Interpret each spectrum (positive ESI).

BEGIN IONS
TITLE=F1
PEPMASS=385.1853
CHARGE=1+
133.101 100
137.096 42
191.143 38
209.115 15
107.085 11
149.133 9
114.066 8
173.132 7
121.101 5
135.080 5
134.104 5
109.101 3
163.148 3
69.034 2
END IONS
Ion C19H29O8+, likely [M+H]+ of C19H28O8; structure open. Class: Fatty Acyls. Retention 187 s.
Structure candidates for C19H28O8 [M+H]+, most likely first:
  13% CC1=CC(=O)CC(C)(C)C1C=CC(C)OC1OC(C(=O)O)C(O)C(O)C1O (in silico)
  87% something else

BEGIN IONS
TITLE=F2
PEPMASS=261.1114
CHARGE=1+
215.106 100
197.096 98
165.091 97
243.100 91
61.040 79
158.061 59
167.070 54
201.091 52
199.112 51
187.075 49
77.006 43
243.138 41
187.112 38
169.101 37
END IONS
The ion is best explained as C15H17O4+. Retention 187 s.

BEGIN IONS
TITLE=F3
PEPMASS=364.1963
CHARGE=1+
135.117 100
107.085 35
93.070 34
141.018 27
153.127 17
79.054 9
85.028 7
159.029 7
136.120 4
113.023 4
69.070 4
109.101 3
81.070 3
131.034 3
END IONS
Peaks explained: 135.117 C10H15+, 107.085 C8H11+, 93.070 C7H9+. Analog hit: 2-(hydroxymethyl)-6-[4-(hydroxymethyl)-1-propan-2-ylcyclohex-3-en-1-yl]oxyoxane-3,4,5-triol | CC(C)C1(OC2OC(CO)C(O)C(O)C2O)CC=C(CO)CC1 | [M+NH4]+ | delta +13.9793 | +O -H2. Likely C16H26O8, observed as [M+NH4]+. Suggests CH2 oxidized to a carbonyl. The link is tentative. Retention 190 s.

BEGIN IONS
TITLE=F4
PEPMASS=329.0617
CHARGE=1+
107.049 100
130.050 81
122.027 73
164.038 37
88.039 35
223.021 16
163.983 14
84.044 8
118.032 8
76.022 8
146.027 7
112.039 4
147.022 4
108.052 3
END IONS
Ion C13H17N2O4S2+, likely [M+H]+ of C13H16N2O4S2; structure open. Class: Carboxylic acids and derivatives. Retention 189 s.

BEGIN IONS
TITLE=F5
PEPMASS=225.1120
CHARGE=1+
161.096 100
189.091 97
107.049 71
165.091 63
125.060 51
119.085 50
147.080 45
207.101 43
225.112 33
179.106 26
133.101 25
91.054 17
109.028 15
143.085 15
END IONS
Peaks explained: 189.091 C12H13O2+, 165.091 C10H13O2+, 161.096 C11H13O+, 125.060 C7H9O2+, 119.085 C9H11+, 107.049 C7H7O+. Ion formula C12H17O4+; adduct and structure open. Retention 192 s.

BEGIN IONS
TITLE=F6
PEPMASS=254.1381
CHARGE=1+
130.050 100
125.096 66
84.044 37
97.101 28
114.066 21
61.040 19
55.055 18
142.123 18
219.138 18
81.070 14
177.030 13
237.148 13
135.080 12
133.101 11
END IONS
Ion formula C13H20NO4+; adduct and structure open. Class: Carboxylic acids and derivatives. Retention 191 s.

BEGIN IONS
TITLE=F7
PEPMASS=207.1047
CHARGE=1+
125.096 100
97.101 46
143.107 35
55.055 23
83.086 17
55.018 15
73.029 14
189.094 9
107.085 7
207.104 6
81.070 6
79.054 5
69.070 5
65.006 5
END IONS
Ion formula C9H19O3S+; adduct and structure open. Retention 191 s.

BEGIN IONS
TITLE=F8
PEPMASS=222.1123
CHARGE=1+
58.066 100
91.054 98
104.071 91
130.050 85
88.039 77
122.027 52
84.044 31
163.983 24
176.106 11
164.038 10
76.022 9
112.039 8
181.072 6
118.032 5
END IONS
Peaks explained: 104.071 C4H10NO2+, 91.054 C7H7+, 58.066 C3H8N+. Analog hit: N-Phenylacetylglutamic acid | O=C(O)CCC(NC(=O)Cc1ccccc1)C(=O)O | [M+H]+ | delta -43.9898 | -CO2. Likely C12H15NO3, observed as [M+H]+. The link is tentative. Retention 188 s.

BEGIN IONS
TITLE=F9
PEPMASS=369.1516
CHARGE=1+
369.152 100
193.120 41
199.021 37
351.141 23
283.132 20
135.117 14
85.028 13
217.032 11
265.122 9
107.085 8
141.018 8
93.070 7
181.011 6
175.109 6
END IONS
Ion C16H26NaO8+, likely [M+Na]+ of C16H26O8; structure open. Retention 189 s.

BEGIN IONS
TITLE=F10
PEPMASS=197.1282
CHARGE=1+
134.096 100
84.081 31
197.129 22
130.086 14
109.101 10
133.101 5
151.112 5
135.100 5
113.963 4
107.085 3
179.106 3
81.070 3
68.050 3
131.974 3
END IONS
Ion formula C10H17N2O2+; adduct and structure open. Class: Carboxylic acids and derivatives. Retention 184 s.

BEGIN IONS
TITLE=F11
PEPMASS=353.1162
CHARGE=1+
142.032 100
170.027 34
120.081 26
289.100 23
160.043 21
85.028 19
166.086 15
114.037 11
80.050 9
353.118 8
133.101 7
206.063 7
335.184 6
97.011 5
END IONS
Assigned ions: 289.100 C15H17N2O2S+, 170.027 C7H8NO2S+, 160.043 C6H10NO2S+, 142.032 C6H8NOS+, 120.081 C8H10N+, 85.028 C4H5O2+. Ion formula C16H21N2O5S+; adduct and structure open. Class: Carboxylic acids and derivatives. Retention 191 s.
Structure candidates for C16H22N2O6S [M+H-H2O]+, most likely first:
  13% O=C(O)CCC(O)NC(CS)C(=O)NC(Cc1ccccc1)C(=O)O (in silico)
  87% something else

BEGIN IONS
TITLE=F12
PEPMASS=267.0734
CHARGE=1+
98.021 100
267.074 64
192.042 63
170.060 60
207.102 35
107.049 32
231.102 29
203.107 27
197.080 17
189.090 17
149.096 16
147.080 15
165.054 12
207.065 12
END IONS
Ion C13H12N2NaO3+, likely [M+Na]+ of C13H12N2O3; structure open. Retention 189 s.
Structure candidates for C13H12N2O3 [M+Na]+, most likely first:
  18% Indolyl-3-acryloylglycine, O=C(O)CNC(=O)C=Cc1c[nH]c2ccccc12
  18% 2-[3-(1H-indol-2-yl)prop-2-enoylamino]acetic acid, O=C(O)CNC(=O)C=Cc1cc2ccccc2[nH]1
  64% something else

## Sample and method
Species: Homo sapiens
Acquired on: Q Exactive
Preparation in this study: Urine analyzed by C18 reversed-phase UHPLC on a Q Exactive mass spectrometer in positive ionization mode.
This injection: material: urine; method: C18 RP-UHPLC positive mode, Q Exactive; clinical group: type 1 diabetes
Dataset: SEED Grants - - Urine
